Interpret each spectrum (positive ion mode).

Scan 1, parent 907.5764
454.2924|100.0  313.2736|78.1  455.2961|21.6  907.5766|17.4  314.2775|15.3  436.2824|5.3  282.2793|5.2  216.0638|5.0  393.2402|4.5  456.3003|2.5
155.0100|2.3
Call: Composition C42H89N2O14P2+; not identified further. Class: Glycerophospholipids. Retention time: 12.6 min.
Peak formulas, by exact mass: 216.0638 C5H15NO6P+; 282.2793 C18H36NO+; 313.2736 C19H37O3+; 393.2402 C19H38O6P+; 436.2824 C21H43NO6P+; 454.2924 C21H45NO7P+; 907.5766 C42H89N2O14P2+ (precursor)

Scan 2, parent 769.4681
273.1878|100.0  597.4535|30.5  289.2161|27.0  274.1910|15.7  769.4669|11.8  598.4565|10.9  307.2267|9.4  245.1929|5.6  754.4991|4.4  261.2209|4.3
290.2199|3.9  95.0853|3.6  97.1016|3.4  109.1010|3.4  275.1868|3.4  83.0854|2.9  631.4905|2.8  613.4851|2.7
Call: Not annotated. Retention time: 15.3 min.

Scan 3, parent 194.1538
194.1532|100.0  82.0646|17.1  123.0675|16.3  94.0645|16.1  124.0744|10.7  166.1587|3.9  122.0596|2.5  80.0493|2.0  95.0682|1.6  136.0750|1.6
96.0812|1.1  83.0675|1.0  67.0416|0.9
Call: Ion C12H20NO+, likely [M+H]+ of C12H19NO; structure open. Retention time: 12.0 min.
Peak formulas, by exact mass: 80.0493 C5H6N+; 82.0646 C5H8N+; 94.0645 C6H8N+; 96.0812 C6H10N+ (C6H10O lost); 122.0596 C7H8NO+ (C5H12 lost); 123.0675 C7H9NO+•; 136.0750 C8H10NO+ (C4H10 lost); 166.1587 C11H20N+ (CO lost); 194.1532 C12H20NO+ (precursor)
Possible structures for C12H19NO [M+H]+ (probability): 5-hexyl-1-methylpyrrole-2-carbaldehyde, CCCCCCc1ccc(C=O)n1C (49%); other (51%)

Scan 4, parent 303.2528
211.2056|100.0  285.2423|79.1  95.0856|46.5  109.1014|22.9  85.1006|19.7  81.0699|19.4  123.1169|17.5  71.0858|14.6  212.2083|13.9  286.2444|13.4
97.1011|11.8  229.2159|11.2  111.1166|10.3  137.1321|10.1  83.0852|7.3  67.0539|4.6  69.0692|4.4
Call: Lipid MG 14:0 (C17H34O4, [M+H]+), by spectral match. Compound class: monoacylglycerol. Retention time: 14.1 min.
Peak formulas, by exact mass: 67.0539 C5H7+; 69.0692 C5H9+; 71.0858 C5H11+; 81.0699 C6H9+; 83.0852 C6H11+; 85.1006 C6H13+; 95.0856 C7H11+; 97.1011 C7H13+; 109.1014 C8H13+; 111.1166 C8H15+; 123.1169 C9H15+; 137.1321 C10H17+; 211.2056 C14H27O+ (C3H8O3 lost); 229.2159 C14H29O2+ (C3H6O2 lost); 285.2423 C17H33O3+ (H2O lost)

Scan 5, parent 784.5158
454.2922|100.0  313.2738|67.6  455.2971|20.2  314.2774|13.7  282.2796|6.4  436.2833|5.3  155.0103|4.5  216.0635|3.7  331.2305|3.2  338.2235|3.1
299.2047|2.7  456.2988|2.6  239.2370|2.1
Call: No annotation. Retention time: 12.7 min.

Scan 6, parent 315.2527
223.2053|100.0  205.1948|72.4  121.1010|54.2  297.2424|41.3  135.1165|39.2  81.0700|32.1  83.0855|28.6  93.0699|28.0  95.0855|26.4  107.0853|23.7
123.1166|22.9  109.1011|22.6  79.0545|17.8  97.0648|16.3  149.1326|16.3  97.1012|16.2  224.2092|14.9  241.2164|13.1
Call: Ion C18H35O4+, likely [M+H]+ of C18H34O4; structure open. Class: Glycerolipids. Retention time: 13.8 min.
Peak formulas, by exact mass: 79.0545 C6H7+; 81.0700 C6H9+; 83.0855 C6H11+; 93.0699 C7H9+; 95.0855 C7H11+; 97.0648 C6H9O+; 97.1012 C7H13+; 107.0853 C8H11+; 109.1011 C8H13+; 121.1010 C9H13+; 123.1166 C9H15+; 135.1165 C10H15+; 149.1326 C11H17+; 205.1948 C15H25+; 223.2053 C15H27O+ (C3H8O3 lost); 241.2164 C15H29O2+ (C3H6O2 lost); 297.2424 C18H33O3+ (H2O lost)

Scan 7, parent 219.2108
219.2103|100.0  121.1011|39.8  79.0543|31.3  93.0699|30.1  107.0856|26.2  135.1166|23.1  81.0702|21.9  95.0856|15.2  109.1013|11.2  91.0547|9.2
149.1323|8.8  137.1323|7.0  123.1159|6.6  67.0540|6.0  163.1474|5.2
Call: Composition C16H27+; not identified further. Retention time: 14.5 min.
Peak formulas, by exact mass: 67.0540 C5H7+; 79.0543 C6H7+; 81.0702 C6H9+; 91.0547 C7H7+; 93.0699 C7H9+; 95.0856 C7H11+; 107.0856 C8H11+; 109.1013 C8H13+; 121.1011 C9H13+ (C7H14 lost); 123.1159 C9H15+ (C7H12 lost); 135.1166 C10H15+ (C6H12 lost); 137.1323 C10H17+ (C6H10 lost); 149.1323 C11H17+ (C5H10 lost); 163.1474 C12H19+ (C4H8 lost); 219.2103 C16H27+ (precursor)

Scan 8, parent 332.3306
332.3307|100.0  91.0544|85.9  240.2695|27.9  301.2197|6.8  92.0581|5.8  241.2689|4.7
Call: [M]+ of C23H42N: Benzyl-dimethyl-tetradecylammonium, CCCCCCCCCCCCCC[N+](C)(C)Cc1ccccc1, or an isomer much like it. Class: Benzene and substituted derivatives. Retention time: 14.1 min.
Peak formulas, by exact mass: 91.0544 C7H7+; 332.3307 C23H42N+ (precursor)
Possible structures for C23H42N [M]+ (probability): Benzyl-dimethyl-tetradecylammonium, CCCCCCCCCCCCCC[N+](C)(C)Cc1ccccc1 (97%); other (3%)

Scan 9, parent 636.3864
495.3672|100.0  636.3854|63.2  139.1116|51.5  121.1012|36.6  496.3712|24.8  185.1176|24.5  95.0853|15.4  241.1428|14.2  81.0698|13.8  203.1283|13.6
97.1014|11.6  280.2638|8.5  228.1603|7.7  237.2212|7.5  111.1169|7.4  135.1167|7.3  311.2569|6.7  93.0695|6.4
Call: Composition C31H59NO10P+; not identified further. Class: Glycerophospholipids. Retention time: 13.3 min.
Peak formulas, by exact mass: 81.0698 C6H9+; 93.0695 C7H9+; 95.0853 C7H11+; 97.1014 C7H13+; 111.1169 C8H15+; 121.1012 C9H13+; 135.1167 C10H15+; 139.1116 C9H15O+; 185.1176 C10H17O3+; 203.1283 C10H19O4+; 237.2212 C16H29O+; 241.1428 C13H21O4+; 280.2638 C18H34NO+; 311.2569 C19H35O3+; 495.3672 C29H51O6+; 636.3854 C31H59NO10P+ (precursor)

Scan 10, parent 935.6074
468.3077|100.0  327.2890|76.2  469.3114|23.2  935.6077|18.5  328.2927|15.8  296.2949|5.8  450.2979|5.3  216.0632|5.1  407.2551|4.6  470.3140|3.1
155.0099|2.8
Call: Composition C44H93N2O14P2+; not identified further. Class: Glycerophospholipids. Retention time: 13.3 min.
Peak formulas, by exact mass: 216.0632 C5H15NO6P+; 296.2949 C19H38NO+; 327.2890 C20H39O3+; 450.2979 C22H45NO6P+; 468.3077 C22H47NO7P+; 935.6077 C44H93N2O14P2+ (precursor)

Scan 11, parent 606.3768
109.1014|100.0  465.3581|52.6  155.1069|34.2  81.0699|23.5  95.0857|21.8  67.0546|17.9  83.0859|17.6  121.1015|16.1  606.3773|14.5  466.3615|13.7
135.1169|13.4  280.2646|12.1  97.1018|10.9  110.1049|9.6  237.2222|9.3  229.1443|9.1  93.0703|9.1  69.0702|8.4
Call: Composition C30H57NO9P+; not identified further. Retention time: 13.6 min.
Peak formulas, by exact mass: 67.0546 C5H7+; 69.0702 C5H9+; 81.0699 C6H9+; 83.0859 C6H11+; 93.0703 C7H9+; 95.0857 C7H11+; 97.1018 C7H13+; 109.1014 C8H13+; 121.1015 C9H13+; 135.1169 C10H15+; 155.1069 C9H15O2+; 465.3581 C28H49O5+; 606.3773 C30H57NO9P+ (precursor)

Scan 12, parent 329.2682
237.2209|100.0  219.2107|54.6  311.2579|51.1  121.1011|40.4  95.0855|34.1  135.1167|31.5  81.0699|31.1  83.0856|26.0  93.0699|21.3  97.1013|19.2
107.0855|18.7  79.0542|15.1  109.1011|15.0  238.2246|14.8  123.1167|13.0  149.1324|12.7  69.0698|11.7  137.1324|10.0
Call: Composition C19H37O4+; not identified further. Retention time: 14.4 min.
Peak formulas, by exact mass: 69.0698 C5H9+; 79.0542 C6H7+; 81.0699 C6H9+; 83.0856 C6H11+; 93.0699 C7H9+; 95.0855 C7H11+; 97.1013 C7H13+; 107.0855 C8H11+; 109.1011 C8H13+; 121.1011 C9H13+; 123.1167 C9H15+; 135.1167 C10H15+; 137.1324 C10H17+; 149.1324 C11H17+; 219.2107 C16H27+; 237.2209 C16H29O+ (C3H8O3 lost); 311.2579 C19H35O3+ (H2O lost)

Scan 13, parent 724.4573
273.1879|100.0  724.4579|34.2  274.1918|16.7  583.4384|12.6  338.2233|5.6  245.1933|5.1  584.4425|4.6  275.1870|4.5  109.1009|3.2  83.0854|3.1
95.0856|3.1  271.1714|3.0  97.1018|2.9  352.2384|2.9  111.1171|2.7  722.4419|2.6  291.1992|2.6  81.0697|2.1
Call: Not annotated. Retention time: 14.8 min.

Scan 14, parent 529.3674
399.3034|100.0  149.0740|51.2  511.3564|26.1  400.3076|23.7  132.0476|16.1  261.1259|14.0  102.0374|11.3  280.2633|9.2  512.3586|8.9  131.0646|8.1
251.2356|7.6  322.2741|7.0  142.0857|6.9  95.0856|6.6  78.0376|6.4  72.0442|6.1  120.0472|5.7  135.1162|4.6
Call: Ion C28H53N2O5S+, likely [M+H]+ of C28H52N2O5S; structure open. Class: Fatty Acyls. Retention time: 15.7 min.
Peak formulas, by exact mass: 72.0442 C3H6NO+; 78.0376 C2H8NS+; 95.0856 C7H11+; 102.0374 C4H8NS+; 120.0472 C4H10NOS+; 131.0646 C5H11N2S+; 132.0476 C5H10NOS+; 135.1162 C10H15+; 142.0857 C7H12NO2+; 149.0740 C5H13N2OS+; 261.1259 C11H21N2O3S+; 280.2633 C18H34NO+; 322.2741 C20H36NO2+; 399.3034 C22H43N2O2S+; 511.3564 C28H51N2O4S+ (H2O lost)
Possible structures for C28H52N2O5S [M+H]+ (probability): CCCCCCC=CCCCCCCCCC(=O)SCCNC(=O)CCNC(=O)C(O)C(C)(C)CO (in silico) (12%); other (88%)

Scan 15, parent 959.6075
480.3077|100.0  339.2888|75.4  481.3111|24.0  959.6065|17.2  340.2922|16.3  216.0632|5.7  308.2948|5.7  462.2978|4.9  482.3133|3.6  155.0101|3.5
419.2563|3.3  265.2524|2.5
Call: Composition C46H93N2O14P2+; not identified further. Class: Glycerophospholipids. Retention time: 13.0 min.
Peak formulas, by exact mass: 216.0632 C5H15NO6P+; 308.2948 C20H38NO+; 339.2888 C21H39O3+; 462.2978 C23H45NO6P+; 480.3077 C23H47NO7P+; 959.6065 C46H93N2O14P2+ (precursor)

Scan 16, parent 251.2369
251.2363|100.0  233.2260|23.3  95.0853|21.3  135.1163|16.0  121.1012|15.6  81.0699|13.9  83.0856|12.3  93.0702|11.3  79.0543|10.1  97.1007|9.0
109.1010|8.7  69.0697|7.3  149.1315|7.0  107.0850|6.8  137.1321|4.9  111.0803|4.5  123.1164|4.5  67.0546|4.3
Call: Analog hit: FA 18:1 | [M+H-H2O]+ | delta -14.0157 | -CH2. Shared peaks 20, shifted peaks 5. That gives C17H31O+. The formula is firmer than the structure. Retention time: 15.3 min.
Peak formulas, by exact mass: 67.0546 C5H7+; 69.0697 C5H9+; 79.0543 C6H7+; 81.0699 C6H9+; 83.0856 C6H11+; 93.0702 C7H9+; 95.0853 C7H11+; 97.1007 C7H13+; 107.0850 C8H11+; 109.1010 C8H13+; 111.0803 C7H11O+; 121.1012 C9H13+; 123.1164 C9H15+; 135.1163 C10H15+; 137.1321 C10H17+; 149.1315 C11H17+; 233.2260 C17H29+ (H2O lost); 251.2363 C17H31O+ (precursor)

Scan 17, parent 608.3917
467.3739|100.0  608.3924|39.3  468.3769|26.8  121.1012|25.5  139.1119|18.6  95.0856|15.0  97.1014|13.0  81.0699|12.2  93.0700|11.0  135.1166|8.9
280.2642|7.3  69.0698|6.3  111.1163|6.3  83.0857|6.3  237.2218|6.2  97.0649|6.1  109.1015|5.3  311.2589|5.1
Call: Composition C30H59NO9P+; not identified further. Retention time: 13.1 min.
Peak formulas, by exact mass: 69.0698 C5H9+; 81.0699 C6H9+; 83.0857 C6H11+; 93.0700 C7H9+; 95.0856 C7H11+; 97.0649 C6H9O+; 97.1014 C7H13+; 109.1015 C8H13+; 111.1163 C8H15+; 121.1012 C9H13+; 135.1166 C10H15+; 139.1119 C9H15O+; 237.2218 C16H29O+; 280.2642 C18H34NO+; 311.2589 C19H35O3+; 467.3739 C28H51O5+; 608.3924 C30H59NO9P+ (precursor)

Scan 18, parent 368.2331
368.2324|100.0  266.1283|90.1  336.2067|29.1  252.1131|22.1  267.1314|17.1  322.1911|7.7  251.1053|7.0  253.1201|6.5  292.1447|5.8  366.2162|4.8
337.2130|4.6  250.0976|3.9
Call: Ion C22H30N3O2+, likely [M+H]+ of C22H29N3O2; structure open. Retention time: 12.2 min.
Peak formulas, by exact mass: 252.1131 C15H14N3O+; 266.1283 C16H16N3O+; 322.1911 C20H24N3O+ (C2H6O lost); 336.2067 C21H26N3O+ (CH4O lost); 368.2324 C22H30N3O2+ (precursor)
Possible structures for C22H29N3O2 [M+H]+ (probability): COC1=CC(c2ccc[nH]2)=NC1=Cc1[nH]c(C)c(CCCCCCO)c1C (9%); CCCCCCc1c(C)[nH]c(C=C2N=C(c3ccc[nH]3)C=C2OC)c1OC (in silico) (7%); other (84%)

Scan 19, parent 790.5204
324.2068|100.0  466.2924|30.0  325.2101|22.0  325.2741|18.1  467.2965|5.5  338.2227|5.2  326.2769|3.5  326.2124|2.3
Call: No annotation. Retention time: 12.4 min.

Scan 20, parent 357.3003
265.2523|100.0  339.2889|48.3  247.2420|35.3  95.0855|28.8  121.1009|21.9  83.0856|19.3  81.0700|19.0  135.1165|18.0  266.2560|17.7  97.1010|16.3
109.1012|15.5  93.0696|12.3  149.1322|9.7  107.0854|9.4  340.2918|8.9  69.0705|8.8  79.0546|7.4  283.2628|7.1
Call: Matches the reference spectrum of MG 18:1: C21H40O4, ion [M+H]+. Retention time: 16.0 min.
Peak formulas, by exact mass: 79.0546 C6H7+; 81.0700 C6H9+; 83.0856 C6H11+; 93.0696 C7H9+; 95.0855 C7H11+; 97.1010 C7H13+; 107.0854 C8H11+; 109.1012 C8H13+; 121.1009 C9H13+; 135.1165 C10H15+; 149.1322 C11H17+; 247.2420 C18H31+; 265.2523 C18H33O+ (C3H8O3 lost); 283.2628 C18H35O2+ (C3H6O2 lost); 339.2889 C21H39O3+ (H2O lost)

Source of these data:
Organism or sample type: Pseudoalteromonas
Mass spectrometer: impact II
Sample: material: bacterial culture from coral isolate; extract: dried (lyophilized) material
Tags: microbeMAAST, Burkholderia, Virbrio
